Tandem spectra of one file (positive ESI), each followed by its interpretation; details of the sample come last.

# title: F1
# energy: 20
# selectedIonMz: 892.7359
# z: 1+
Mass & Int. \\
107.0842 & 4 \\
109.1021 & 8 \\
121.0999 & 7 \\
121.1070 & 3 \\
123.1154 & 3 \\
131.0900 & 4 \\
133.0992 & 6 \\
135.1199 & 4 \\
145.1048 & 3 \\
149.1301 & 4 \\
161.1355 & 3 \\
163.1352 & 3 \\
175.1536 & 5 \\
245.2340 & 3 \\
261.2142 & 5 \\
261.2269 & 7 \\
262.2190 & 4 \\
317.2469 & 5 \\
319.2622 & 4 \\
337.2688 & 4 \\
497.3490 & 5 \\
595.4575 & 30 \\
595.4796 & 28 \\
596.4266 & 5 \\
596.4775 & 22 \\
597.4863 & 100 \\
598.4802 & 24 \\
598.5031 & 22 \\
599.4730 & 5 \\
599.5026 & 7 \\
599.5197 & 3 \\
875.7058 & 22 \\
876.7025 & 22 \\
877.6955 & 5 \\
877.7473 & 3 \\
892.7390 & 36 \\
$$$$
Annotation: Ion formula C57H98NO6+; adduct and structure open. Likely class: Glycerolipids. Eluted at 7.5 min.
Peaks:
- 892.7390 = C57H98NO6+ precursor
- 876.7025 = C56H94NO6+ (CH4 lost)
- 599.5026 = C39H67O4+
- 598.5031 = C35H68NO6+
- 598.4802 = C38H64NO4+
- 597.4863 = C39H65O4+
- 596.4775 = C39H64O4+•
- 596.4266 = C37H58NO5+
- 595.4796 = C35H65NO6+•
- 595.4575 = C38H61NO4+•
- 319.2622 = C21H35O2+
- 317.2469 = C21H33O2+
- 109.1021 = C8H13+

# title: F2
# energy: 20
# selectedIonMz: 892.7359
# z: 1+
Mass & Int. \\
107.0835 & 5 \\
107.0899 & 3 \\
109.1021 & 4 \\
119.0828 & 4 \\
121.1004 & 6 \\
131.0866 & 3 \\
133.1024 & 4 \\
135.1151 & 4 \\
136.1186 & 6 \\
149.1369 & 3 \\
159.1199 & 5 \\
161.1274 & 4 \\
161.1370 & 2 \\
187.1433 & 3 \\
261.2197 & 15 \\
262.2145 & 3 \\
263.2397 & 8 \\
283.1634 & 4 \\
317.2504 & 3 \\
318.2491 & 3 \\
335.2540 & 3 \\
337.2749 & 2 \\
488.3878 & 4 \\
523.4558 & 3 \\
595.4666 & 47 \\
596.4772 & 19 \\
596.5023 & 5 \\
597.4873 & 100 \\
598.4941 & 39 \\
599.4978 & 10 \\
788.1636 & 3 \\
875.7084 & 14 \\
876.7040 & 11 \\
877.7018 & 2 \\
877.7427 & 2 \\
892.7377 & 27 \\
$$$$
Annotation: [M+NH4]+ of TG 54:8, C57H94O6 (rule-based lipid annotation). Eluted at 7.5 min.
Peaks:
- 892.7377 = C57H98NO6+ precursor
- 876.7040 = C56H94NO6+ (CH4 lost)
- 875.7084 = C57H95O6+ (NH3 lost)
- 598.4941 = C39H66O4+•
- 597.4873 = C39H65O4+
- 596.5023 = C39H66NO3+
- 596.4772 = C39H64O4+•
- 488.3878 = C34H50NO+
- 261.2197 = C18H29O+
- 121.1004 = C9H13+
- 109.1021 = C8H13+

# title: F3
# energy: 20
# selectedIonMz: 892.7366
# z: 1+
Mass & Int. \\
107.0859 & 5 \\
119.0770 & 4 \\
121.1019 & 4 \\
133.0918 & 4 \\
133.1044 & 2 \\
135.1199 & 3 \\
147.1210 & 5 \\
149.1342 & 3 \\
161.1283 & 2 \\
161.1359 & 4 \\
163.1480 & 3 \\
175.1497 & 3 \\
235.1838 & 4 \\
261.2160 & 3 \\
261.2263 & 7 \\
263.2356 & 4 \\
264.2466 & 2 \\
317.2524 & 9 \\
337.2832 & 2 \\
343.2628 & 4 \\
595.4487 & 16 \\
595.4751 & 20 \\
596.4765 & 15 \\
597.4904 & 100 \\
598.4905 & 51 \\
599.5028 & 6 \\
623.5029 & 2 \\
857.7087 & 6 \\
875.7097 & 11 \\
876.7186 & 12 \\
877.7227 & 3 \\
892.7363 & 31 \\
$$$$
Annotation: triacylglycerol; TG 54:8; C57H94O6; [M+NH4]+. Eluted at 7.5 min.
Peaks:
- 892.7363 = C57H98NO6+ precursor
- 876.7186 = C57H96O6+•
- 875.7097 = C57H95O6+ (NH3 lost)
- 599.5028 = C39H67O4+
- 597.4904 = C39H65O4+
- 596.4765 = C39H64O4+•
- 595.4751 = C39H63O4+
- 263.2356 = C18H31O+
- 107.0859 = C8H11+

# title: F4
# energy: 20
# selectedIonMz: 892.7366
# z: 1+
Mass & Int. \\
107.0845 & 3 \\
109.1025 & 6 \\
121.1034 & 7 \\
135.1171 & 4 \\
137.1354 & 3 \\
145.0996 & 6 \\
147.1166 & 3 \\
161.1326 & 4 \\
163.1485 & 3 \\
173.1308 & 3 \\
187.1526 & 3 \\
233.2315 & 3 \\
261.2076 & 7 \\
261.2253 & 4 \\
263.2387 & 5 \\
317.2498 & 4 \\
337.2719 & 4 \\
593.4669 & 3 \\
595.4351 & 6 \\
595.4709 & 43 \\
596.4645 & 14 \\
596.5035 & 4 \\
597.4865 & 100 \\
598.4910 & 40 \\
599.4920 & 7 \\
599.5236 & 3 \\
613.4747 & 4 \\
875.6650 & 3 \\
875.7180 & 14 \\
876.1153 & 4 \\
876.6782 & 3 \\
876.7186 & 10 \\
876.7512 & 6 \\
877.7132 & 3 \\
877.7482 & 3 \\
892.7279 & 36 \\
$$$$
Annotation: Lipid: TG 54:8 (C57H94O6, [M+NH4]+). Eluted at 7.5 min.
Peaks:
- 876.7186 = C57H96O6+•
- 875.7180 = C57H95O6+ (NH3 lost)
- 597.4865 = C39H65O4+
- 596.5035 = C39H66NO3+
- 596.4645 = C38H62NO4+
- 595.4709 = C39H63O4+
- 595.4351 = C38H59O5+
- 263.2387 = C18H31O+
- 261.2076 = C14H29O4+
- 135.1171 = C10H15+

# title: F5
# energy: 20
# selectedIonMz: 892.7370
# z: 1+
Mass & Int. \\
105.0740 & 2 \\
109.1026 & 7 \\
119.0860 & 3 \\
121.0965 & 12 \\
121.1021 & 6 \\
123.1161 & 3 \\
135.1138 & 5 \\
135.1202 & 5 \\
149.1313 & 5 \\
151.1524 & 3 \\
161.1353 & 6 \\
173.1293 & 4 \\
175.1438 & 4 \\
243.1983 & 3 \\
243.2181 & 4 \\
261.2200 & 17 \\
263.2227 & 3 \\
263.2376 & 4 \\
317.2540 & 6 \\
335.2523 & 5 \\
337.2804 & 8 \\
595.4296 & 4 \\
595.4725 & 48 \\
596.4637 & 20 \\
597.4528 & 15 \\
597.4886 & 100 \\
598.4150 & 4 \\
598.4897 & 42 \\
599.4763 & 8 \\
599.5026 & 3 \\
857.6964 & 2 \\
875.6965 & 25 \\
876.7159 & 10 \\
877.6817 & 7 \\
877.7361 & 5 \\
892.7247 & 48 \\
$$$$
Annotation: Ion formula C57H98NO6+; adduct and structure open. Likely class: Glycerolipids. Eluted at 7.5 min.
Peaks:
- 597.4886 = C39H65O4+
- 597.4528 = C38H61O5+
- 596.4637 = C38H62NO4+
- 595.4725 = C39H63O4+
- 263.2376 = C18H31O+
- 261.2200 = C18H29O+
- 149.1313 = C11H17+
- 121.1021 = C9H13+

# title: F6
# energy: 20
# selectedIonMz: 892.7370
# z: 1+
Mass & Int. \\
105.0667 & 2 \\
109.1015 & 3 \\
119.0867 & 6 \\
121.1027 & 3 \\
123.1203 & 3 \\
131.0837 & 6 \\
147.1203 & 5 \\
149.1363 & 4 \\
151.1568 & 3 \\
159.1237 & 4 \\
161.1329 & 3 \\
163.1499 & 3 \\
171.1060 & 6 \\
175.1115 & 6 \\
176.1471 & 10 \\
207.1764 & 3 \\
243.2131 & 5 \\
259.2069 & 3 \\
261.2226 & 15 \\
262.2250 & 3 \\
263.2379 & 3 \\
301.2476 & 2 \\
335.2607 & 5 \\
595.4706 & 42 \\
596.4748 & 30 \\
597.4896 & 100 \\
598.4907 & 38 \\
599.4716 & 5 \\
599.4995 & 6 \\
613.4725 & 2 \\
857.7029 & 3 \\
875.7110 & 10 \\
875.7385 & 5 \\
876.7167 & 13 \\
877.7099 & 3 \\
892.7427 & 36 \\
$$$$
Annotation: Level 3: TG 54:8 | C57H94O6 | [M+NH4]+. Eluted at 7.5 min.
Peaks:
- 892.7427 = C57H98NO6+ precursor
- 876.7167 = C57H96O6+•
- 875.7110 = C57H95O6+ (NH3 lost)
- 599.4995 = C39H67O4+
- 597.4896 = C39H65O4+
- 595.4706 = C39H63O4+
- 261.2226 = C18H29O+
- 175.1115 = C12H15O+

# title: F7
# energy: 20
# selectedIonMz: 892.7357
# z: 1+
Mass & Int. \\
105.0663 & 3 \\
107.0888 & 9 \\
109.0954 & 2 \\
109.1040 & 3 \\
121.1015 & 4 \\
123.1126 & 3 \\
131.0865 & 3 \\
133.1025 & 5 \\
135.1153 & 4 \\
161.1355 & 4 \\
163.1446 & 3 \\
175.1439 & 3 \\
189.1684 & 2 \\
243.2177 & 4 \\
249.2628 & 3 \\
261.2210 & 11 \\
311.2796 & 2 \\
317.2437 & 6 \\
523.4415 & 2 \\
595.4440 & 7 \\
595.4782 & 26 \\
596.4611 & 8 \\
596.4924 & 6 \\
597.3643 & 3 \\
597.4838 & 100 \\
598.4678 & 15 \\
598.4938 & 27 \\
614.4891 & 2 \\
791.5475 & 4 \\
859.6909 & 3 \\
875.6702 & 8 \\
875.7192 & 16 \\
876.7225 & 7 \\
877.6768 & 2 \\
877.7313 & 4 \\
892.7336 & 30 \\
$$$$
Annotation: Ion formula C57H98NO6+; adduct and structure open. Likely class: Glycerolipids. Eluted at 7.5 min.
Peaks:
- 892.7336 = C57H98NO6+ precursor
- 598.4938 = C39H66O4+•
- 597.4838 = C39H65O4+
- 596.4924 = C35H66NO6+
- 595.4782 = C35H65NO6+•
- 261.2210 = C18H29O+
- 121.1015 = C9H13+

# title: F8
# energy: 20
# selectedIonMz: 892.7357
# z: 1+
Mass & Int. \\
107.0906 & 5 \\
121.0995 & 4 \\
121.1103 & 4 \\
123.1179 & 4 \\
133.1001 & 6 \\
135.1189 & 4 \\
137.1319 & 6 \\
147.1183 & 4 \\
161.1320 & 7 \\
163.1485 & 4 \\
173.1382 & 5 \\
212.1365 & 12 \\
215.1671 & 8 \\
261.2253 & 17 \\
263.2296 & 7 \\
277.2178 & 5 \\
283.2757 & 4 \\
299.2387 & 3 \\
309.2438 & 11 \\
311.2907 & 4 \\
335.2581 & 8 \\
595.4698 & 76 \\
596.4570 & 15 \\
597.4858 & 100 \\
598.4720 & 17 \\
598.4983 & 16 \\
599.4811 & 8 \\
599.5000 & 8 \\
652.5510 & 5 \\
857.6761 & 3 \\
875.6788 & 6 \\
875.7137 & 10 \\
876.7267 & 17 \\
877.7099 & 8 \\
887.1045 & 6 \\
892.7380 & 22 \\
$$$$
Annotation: [M+NH4]+ of TG 54:8, C57H94O6 (rule-based lipid annotation). Eluted at 7.5 min.
Peaks:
- 892.7380 = C57H98NO6+ precursor
- 876.7267 = C57H96O6+•
- 875.7137 = C57H95O6+ (NH3 lost)
- 652.5510 = C39H74NO6+
- 598.4983 = C39H66O4+•
- 597.4858 = C39H65O4+
- 595.4698 = C39H63O4+
- 335.2581 = C21H35O3+
- 309.2438 = C19H33O3+
- 277.2178 = C18H29O2+
- 161.1320 = C12H17+
- 137.1319 = C10H17+
- 133.1001 = C10H13+
- 123.1179 = C9H15+

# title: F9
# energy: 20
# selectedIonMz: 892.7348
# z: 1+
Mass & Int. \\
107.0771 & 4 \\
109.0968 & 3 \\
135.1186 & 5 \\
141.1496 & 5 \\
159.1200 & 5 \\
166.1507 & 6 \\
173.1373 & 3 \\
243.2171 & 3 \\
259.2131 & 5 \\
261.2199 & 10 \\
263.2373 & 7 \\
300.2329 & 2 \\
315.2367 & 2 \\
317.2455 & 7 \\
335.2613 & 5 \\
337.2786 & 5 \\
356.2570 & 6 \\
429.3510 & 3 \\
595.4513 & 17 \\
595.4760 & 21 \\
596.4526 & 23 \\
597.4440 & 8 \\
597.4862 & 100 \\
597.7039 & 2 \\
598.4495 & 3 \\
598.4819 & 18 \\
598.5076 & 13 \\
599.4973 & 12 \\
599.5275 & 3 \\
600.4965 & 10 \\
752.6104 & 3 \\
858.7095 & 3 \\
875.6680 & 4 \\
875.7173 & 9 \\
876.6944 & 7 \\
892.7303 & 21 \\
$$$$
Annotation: triacylglycerol; TG 54:8; C57H94O6; [M+NH4]+. Eluted at 7.5 min.
Peaks:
- 892.7303 = C57H98NO6+ precursor
- 875.7173 = C57H95O6+ (NH3 lost)
- 600.4965 = C38H66NO4+
- 598.5076 = C35H68NO6+
- 598.4819 = C38H64NO4+
- 597.4862 = C39H65O4+
- 595.4760 = C39H63O4+
- 356.2570 = C23H34NO2+
- 317.2455 = C21H33O2+
- 263.2373 = C18H31O+
- 261.2199 = C18H29O+

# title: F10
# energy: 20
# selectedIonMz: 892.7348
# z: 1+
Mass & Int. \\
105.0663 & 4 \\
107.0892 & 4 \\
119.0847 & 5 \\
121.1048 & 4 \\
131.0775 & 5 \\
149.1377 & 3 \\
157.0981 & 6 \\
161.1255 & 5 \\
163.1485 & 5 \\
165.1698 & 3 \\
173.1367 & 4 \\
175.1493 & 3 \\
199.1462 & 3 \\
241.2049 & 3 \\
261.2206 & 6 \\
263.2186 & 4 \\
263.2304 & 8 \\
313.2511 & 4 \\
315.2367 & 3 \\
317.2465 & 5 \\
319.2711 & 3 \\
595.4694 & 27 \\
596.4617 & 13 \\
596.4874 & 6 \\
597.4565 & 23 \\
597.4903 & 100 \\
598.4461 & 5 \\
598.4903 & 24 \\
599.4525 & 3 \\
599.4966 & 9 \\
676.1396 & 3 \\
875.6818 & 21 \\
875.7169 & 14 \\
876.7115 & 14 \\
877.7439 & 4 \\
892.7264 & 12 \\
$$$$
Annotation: Lipid: TG 54:8 (C57H94O6, [M+NH4]+). Eluted at 7.5 min.
Peaks:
- 876.7115 = C56H94NO6+ (CH4 lost)
- 875.7169 = C57H95O6+ (NH3 lost)
- 598.4461 = C37H60NO5+
- 597.4903 = C39H65O4+
- 596.4874 = C35H66NO6+
- 595.4694 = C39H63O4+
- 317.2465 = C21H33O2+
- 261.2206 = C18H29O+
- 163.1485 = C12H19+
- 119.0847 = C9H11+

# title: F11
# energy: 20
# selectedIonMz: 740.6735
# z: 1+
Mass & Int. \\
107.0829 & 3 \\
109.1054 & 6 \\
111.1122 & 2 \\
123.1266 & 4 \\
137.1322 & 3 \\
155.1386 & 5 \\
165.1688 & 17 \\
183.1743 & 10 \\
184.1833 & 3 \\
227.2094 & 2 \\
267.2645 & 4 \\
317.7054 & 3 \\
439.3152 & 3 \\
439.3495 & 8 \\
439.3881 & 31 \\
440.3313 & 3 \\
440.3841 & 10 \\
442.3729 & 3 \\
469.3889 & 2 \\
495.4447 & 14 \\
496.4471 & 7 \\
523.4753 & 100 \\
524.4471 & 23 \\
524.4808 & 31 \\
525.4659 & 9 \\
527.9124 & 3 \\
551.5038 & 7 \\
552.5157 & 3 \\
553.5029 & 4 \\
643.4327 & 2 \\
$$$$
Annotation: Likely formula C45H86O6 ([M+NH4]+, ion C45H90NO6+). Likely class: Glycerolipids. Eluted at 7.5 min.
Peaks:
- 551.5038 = C35H67O4+
- 523.4753 = C33H63O4+
- 183.1743 = C12H23O+

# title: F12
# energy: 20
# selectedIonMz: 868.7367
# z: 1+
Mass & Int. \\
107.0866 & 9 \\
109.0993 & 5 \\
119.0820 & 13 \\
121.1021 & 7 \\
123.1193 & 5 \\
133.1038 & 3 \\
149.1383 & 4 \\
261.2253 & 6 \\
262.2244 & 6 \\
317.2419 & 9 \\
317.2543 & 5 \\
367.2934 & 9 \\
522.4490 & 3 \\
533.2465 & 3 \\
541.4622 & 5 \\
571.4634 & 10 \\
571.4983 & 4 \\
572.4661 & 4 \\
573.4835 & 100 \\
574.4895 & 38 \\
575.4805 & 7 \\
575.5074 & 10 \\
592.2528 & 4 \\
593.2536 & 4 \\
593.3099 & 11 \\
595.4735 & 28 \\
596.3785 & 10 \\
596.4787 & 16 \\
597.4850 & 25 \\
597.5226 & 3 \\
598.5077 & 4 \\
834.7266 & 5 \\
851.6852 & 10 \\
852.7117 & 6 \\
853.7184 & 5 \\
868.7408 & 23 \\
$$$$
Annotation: Level 3: TG 52:6 | C55H94O6 | [M+NH4]+. Eluted at 7.6 min.
Peaks:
- 868.7408 = C55H98NO6+ precursor
- 852.7117 = C54H94NO6+ (CH4 lost)
- 597.4850 = C39H65O4+
- 596.4787 = C39H64O4+•
- 595.4735 = C39H63O4+
- 571.4634 = C36H61NO4+•
- 541.4622 = C36H61O3+
- 121.1021 = C9H13+
- 107.0866 = C8H11+

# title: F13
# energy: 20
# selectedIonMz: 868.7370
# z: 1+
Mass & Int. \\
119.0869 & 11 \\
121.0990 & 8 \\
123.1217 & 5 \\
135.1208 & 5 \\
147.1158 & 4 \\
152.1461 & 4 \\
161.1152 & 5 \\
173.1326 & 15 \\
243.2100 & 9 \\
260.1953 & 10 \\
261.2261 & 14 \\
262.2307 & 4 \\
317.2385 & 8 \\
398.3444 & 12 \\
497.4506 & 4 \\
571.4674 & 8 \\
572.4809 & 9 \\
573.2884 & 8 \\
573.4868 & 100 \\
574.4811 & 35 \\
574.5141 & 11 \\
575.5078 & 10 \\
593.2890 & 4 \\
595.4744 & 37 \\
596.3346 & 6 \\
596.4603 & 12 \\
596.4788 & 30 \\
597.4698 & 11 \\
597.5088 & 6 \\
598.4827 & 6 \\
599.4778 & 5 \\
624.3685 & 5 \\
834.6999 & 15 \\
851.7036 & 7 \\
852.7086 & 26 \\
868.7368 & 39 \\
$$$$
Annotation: Ion formula C55H98NO6+; adduct and structure open. Likely class: Glycerolipids. Eluted at 7.7 min.
Peaks:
- 868.7368 = C55H98NO6+ precursor
- 852.7086 = C54H94NO6+ (CH4 lost)
- 834.6999 = C54H92NO5+ (CH6O lost)
- 597.5088 = C36H69O6+
- 596.4788 = C39H64O4+•
- 595.4744 = C39H63O4+
- 574.4811 = C36H64NO4+
- 573.4868 = C37H65O4+
- 398.3444 = C27H44NO+
- 243.2100 = C18H27+
- 173.1326 = C13H17+
- 147.1158 = C11H15+

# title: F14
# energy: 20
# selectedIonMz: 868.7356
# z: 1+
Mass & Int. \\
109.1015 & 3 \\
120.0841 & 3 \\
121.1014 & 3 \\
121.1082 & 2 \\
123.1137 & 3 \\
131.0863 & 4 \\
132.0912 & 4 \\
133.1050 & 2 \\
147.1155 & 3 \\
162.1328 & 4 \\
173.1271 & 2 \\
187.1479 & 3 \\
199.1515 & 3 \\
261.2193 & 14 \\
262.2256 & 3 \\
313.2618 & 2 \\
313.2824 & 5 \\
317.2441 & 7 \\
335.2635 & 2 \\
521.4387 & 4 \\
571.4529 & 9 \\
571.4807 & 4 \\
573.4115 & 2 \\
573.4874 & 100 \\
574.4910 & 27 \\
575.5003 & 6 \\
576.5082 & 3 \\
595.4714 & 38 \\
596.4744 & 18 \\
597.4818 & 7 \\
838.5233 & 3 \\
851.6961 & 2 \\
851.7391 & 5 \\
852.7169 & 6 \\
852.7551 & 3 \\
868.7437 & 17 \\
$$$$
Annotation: Level 3: TG 52:6 | C55H94O6 | [M+NH4]+. Eluted at 7.7 min.
Peaks:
- 868.7437 = C55H98NO6+ precursor
- 595.4714 = C39H63O4+
- 575.5003 = C37H67O4+
- 573.4874 = C37H65O4+
- 131.0863 = C10H11+

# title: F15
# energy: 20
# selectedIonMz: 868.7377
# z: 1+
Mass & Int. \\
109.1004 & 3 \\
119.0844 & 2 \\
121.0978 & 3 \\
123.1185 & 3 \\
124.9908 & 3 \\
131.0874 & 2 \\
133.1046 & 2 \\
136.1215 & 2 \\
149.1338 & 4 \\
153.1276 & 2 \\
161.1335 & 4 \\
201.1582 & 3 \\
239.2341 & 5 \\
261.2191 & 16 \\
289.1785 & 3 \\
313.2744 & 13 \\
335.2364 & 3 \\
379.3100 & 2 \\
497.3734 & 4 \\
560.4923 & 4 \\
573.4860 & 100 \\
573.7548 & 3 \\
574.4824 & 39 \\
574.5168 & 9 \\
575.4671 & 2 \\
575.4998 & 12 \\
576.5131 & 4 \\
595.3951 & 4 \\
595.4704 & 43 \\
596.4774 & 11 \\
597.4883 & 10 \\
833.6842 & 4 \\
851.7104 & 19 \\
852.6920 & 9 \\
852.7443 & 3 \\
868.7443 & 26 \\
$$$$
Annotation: Ion formula C55H98NO6+; adduct and structure open. Likely class: Glycerolipids. Eluted at 7.7 min.
Peaks:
- 868.7443 = C55H98NO6+ precursor
- 851.7104 = C55H95O6+ (NH3 lost)
- 597.4883 = C39H65O4+
- 596.4774 = C39H64O4+•
- 595.4704 = C39H63O4+
- 576.5131 = C40H66NO+
- 575.4998 = C37H67O4+
- 574.4824 = C36H64NO4+
- 573.4860 = C37H65O4+
- 313.2744 = C19H37O3+

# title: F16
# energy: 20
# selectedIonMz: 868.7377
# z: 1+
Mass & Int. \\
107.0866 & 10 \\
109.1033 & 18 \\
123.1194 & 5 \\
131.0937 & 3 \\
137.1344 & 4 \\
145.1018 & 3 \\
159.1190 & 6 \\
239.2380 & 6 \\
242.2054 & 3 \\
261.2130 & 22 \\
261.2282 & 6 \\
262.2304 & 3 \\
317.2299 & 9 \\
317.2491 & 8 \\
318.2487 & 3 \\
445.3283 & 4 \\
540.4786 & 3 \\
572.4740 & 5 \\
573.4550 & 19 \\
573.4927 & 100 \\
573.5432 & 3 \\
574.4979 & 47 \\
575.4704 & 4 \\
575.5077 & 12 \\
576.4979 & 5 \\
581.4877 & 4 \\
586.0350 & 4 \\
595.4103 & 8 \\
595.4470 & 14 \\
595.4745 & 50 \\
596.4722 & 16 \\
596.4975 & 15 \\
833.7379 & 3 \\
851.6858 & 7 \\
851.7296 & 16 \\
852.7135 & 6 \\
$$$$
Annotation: Ion formula C55H98NO6+; adduct and structure open. Likely class: Glycerolipids. Eluted at 7.7 min.
Peaks:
- 852.7135 = C54H94NO6+ (CH4 lost)
- 595.4745 = C39H63O4+
- 576.4979 = C36H66NO4+
- 575.4704 = C36H63O5+
- 573.4550 = C36H61O5+
- 445.3283 = C28H45O4+
- 317.2491 = C21H33O2+
- 239.2380 = C16H31O+
- 107.0866 = C8H11+

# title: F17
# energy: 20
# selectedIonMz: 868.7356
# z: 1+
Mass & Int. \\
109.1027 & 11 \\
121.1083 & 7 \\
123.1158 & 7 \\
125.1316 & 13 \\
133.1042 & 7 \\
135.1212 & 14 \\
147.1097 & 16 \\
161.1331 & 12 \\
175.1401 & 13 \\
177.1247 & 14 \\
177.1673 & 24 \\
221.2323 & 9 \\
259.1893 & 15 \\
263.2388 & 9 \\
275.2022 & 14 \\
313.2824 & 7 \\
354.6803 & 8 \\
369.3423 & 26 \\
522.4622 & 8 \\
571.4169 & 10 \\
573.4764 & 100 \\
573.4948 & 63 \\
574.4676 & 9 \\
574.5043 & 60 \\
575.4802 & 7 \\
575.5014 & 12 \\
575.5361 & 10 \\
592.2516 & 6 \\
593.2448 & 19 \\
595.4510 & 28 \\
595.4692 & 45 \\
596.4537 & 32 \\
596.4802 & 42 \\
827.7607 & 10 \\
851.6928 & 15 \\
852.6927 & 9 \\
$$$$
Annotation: Ion formula C55H98NO6+; adduct and structure open. Likely class: Glycerolipids. Eluted at 7.7 min.
Peaks:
- 596.4802 = C39H64O4+•
- 595.4692 = C39H63O4+
- 575.5361 = C38H71O3+
- 575.5014 = C37H67O4+
- 574.5043 = C33H68NO6+
- 573.4764 = C36H63NO4+•
- 275.2022 = C18H27O2+
- 263.2388 = C18H31O+
- 259.1893 = C14H27O4+
- 161.1331 = C12H17+
- 125.1316 = C9H17+
- 123.1158 = C9H15+

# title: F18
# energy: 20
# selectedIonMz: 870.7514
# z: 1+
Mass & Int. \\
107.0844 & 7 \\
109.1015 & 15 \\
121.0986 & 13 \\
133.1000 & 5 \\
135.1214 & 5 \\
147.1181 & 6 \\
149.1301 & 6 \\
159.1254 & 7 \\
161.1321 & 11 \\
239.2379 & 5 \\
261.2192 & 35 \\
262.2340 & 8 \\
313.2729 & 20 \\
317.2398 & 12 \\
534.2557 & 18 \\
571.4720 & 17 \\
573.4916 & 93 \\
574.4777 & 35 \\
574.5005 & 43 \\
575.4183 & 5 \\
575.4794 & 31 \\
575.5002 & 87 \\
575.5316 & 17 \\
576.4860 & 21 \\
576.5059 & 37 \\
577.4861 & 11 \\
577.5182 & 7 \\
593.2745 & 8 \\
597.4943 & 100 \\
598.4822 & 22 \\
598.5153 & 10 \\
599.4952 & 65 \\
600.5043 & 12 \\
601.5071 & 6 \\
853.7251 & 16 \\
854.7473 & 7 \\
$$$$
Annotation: Ion formula C55H100NO6+; adduct and structure open. Likely class: Glycerolipids. Eluted at 7.9 min.
Peaks:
- 853.7251 = C55H97O6+ (NH3 lost)
- 599.4952 = C38H65NO4+•
- 598.4822 = C38H64NO4+
- 577.5182 = C37H69O4+
- 577.4861 = C36H65O5+
- 575.5002 = C37H67O4+
- 574.5005 = C33H68NO6+
- 573.4916 = C37H65O4+
- 571.4720 = C37H63O4+
- 313.2729 = C19H37O3+
- 239.2379 = C16H31O+
- 161.1321 = C12H17+
- 109.1015 = C8H13+
- 107.0844 = C8H11+

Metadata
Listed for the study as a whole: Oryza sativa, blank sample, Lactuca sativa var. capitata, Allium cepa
Instrument: Waters Xevo G2 Q-Tof
This injection: tissue: pericarp; organism: Ananas comosus
Data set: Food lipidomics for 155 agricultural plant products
